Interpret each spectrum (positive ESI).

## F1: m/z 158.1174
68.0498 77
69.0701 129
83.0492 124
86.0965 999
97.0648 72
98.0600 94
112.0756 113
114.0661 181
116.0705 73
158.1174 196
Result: Composition C8H16NO2+; not identified further. It comes off at 2.5 min.
Peaks:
  m/z 158.1174 C8H16NO2+ (precursor)
  m/z 116.0705 C5H10NO2+
  m/z 112.0756 C6H10NO+
  m/z 98.0600 C5H8NO+
  m/z 97.0648 C6H9O+
  m/z 86.0965 C5H12N+
  m/z 83.0492 C5H7O+
  m/z 69.0701 C5H9+
  m/z 68.0498 C4H6N+

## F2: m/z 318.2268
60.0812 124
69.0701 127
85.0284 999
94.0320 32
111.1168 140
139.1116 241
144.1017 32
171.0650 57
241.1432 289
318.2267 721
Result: [M+H]+ of CAR 9:0;O, C16H31NO5 (rule-based lipid annotation). The places of the oxygens and of any double bond are not determined. It comes off at 2.5 min.
Peaks:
  m/z 318.2267 C16H32NO5+ (precursor)
  m/z 241.1432 C13H21O4+
  m/z 171.0650 C8H11O4+
  m/z 139.1116 C9H15O+
  m/z 111.1168 C8H15+
  m/z 85.0284 C4H5O2+
  m/z 69.0701 C5H9+
  m/z 60.0812 C3H10N+

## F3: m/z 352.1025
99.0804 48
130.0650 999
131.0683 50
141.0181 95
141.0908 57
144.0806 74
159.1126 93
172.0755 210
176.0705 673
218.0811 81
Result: Composition C16H18NO8+; not identified further. It comes off at 2.5 min.
Peaks:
  m/z 218.0811 C12H12NO3+
  m/z 176.0705 C10H10NO2+
  m/z 172.0755 C11H10NO+
  m/z 144.0806 C10H10N+
  m/z 141.0908 C8H13O2+
  m/z 141.0181 C6H5O4+
  m/z 130.0650 C9H8N+
  m/z 99.0804 C6H11O+

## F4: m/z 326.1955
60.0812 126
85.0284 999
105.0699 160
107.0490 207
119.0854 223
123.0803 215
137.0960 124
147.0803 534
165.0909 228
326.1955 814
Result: [M+H]+ of CAR 10:3;O, C17H27NO5 (rule-based lipid annotation). It comes off at 2.6 min.
Peaks:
  m/z 326.1955 C17H28NO5+ (precursor)
  m/z 165.0909 C10H13O2+
  m/z 147.0803 C10H11O+
  m/z 137.0960 C9H13O+
  m/z 123.0803 C8H11O+
  m/z 119.0854 C9H11+
  m/z 107.0490 C7H7O+
  m/z 105.0699 C8H9+
  m/z 85.0284 C4H5O2+
  m/z 60.0812 C3H10N+

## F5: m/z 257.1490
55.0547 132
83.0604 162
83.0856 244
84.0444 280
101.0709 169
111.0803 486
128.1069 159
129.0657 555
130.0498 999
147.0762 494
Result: Ion C12H21N2O4+, likely [M+H]+ of C12H20N2O4; structure open. Class: Carboxylic acids and derivatives. It comes off at 2.6 min.
Peaks:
  m/z 147.0762 C5H11N2O3+
  m/z 130.0498 C5H8NO3+
  m/z 129.0657 C5H9N2O2+
  m/z 128.1069 C7H14NO+
  m/z 111.0803 C7H11O+
  m/z 101.0709 C4H9N2O+
  m/z 84.0444 C4H6NO+
  m/z 83.0856 C6H11+
  m/z 83.0604 C4H7N2+
  m/z 55.0547 C4H7+
Possible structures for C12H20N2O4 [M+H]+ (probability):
  N(2)-[(2E)-3-methylhex-2-enoyl]-glutamine, CCCC(C)=CC(=O)NC(CCC(N)=O)C(=O)O 17%
  5-amino-2-(hept-2-enoylamino)-5-oxopentanoic acid, CCCCC=CC(=O)NC(CCC(N)=O)C(=O)O (in silico) 6%
  none of these 77%

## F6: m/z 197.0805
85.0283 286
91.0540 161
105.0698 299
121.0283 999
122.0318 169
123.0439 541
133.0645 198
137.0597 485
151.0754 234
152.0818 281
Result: Composition C10H13O4+; not identified further. It comes off at 2.6 min.
Peaks:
  m/z 151.0754 C9H11O2+
  m/z 137.0597 C8H9O2+
  m/z 133.0645 C9H9O+
  m/z 123.0439 C7H7O2+
  m/z 121.0283 C7H5O2+
  m/z 105.0698 C8H9+
  m/z 91.0540 C7H7+
  m/z 85.0283 C4H5O2+

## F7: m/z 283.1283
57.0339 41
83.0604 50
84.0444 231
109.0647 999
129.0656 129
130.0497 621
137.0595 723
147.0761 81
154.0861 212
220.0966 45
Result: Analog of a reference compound (CC=CC=CC(=O)NC(CCC(N)=O)C(=O)O); mass difference +42.0106, +C2H2O. So [M+H]+ of C13H18N2O5. The scaffold is a hypothesis. It comes off at 2.6 min.
Peaks:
  m/z 154.0861 C8H12NO2+
  m/z 147.0761 C5H11N2O3+
  m/z 137.0595 C8H9O2+
  m/z 130.0497 C5H8NO3+
  m/z 129.0656 C5H9N2O2+
  m/z 109.0647 C7H9O+
  m/z 84.0444 C4H6NO+
  m/z 83.0604 C4H7N2+
  m/z 57.0339 C3H5O+

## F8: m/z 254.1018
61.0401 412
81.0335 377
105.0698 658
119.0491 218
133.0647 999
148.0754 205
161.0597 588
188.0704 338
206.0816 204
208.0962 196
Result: Composition C12H16NO5+; not identified further. It comes off at 2.6 min.
Peaks:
  m/z 208.0962 C11H14NO3+
  m/z 206.0816 C11H12NO3+
  m/z 188.0704 C11H10NO2+
  m/z 161.0597 C10H9O2+
  m/z 148.0754 C9H10NO+
  m/z 133.0647 C9H9O+
  m/z 119.0491 C8H7O+
  m/z 105.0698 C8H9+
  m/z 81.0335 C5H5O+

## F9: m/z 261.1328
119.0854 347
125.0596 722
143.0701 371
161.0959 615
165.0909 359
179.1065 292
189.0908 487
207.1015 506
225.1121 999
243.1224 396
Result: Ion C12H21O6+, likely [M+H]+ of C12H20O6; structure open. It comes off at 2.6 min.
Peaks:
  m/z 243.1224 C12H19O5+
  m/z 225.1121 C12H17O4+
  m/z 207.1015 C12H15O3+
  m/z 189.0908 C12H13O2+
  m/z 179.1065 C11H15O2+
  m/z 165.0909 C10H13O2+
  m/z 161.0959 C11H13O+
  m/z 143.0701 C7H11O3+
  m/z 125.0596 C7H9O2+
  m/z 119.0854 C9H11+

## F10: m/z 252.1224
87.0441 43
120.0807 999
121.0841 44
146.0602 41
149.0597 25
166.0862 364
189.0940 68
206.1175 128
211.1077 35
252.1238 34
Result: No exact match. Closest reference: 3-hydroxypentanoyl phenylalanine, CCC(O)CC(=O)NC(Cc1ccccc1)C(=O)O ([M+H]+ 266.1387), shifted by -14.0157 (-CH2). Formula C13H17NO4, [M+H]+. Suggests one CH2 fewer (demethylated form or lower homolog). It comes off at 2.6 min.
Peaks:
  m/z 252.1238 C13H18NO4+ (precursor)
  m/z 206.1175 C12H16NO2+
  m/z 166.0862 C9H12NO2+
  m/z 149.0597 C9H9O2+
  m/z 146.0602 C9H8NO+
  m/z 120.0807 C8H10N+
  m/z 87.0441 C4H7O2+

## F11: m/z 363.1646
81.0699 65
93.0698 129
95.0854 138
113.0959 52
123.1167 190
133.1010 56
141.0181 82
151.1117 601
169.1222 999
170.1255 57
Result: Tentative composition C16H27O9+. It comes off at 2.7 min.
Peaks:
  m/z 169.1222 C10H17O2+
  m/z 151.1117 C10H15O+
  m/z 141.0181 C6H5O4+
  m/z 133.1010 C10H13+
  m/z 123.1167 C9H15+
  m/z 113.0959 C7H13O+
  m/z 95.0854 C7H11+
  m/z 93.0698 C7H9+
  m/z 81.0699 C6H9+

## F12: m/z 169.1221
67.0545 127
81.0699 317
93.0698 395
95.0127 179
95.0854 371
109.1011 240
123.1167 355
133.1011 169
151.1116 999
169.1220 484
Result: Composition C10H17O2+; not identified further. May be an in-source fragment of F11. It comes off at 2.7 min.
Peaks:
  m/z 169.1220 C10H17O2+ (precursor)
  m/z 151.1116 C10H15O+
  m/z 133.1011 C10H13+
  m/z 123.1167 C9H15+
  m/z 109.1011 C8H13+
  m/z 95.0854 C7H11+
  m/z 93.0698 C7H9+
  m/z 81.0699 C6H9+
  m/z 67.0545 C5H7+

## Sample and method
Source: Homo sapiens
Mass spectrometer: Q Exactive
Material: urine
Clinical group: type 1 diabetes, overweight
Method: C18 RP-UHPLC, positive mode, Q Exactive
Dataset: IIN - Seed Urine Data
Tags: Urine, Diabetes, Human
MassIVE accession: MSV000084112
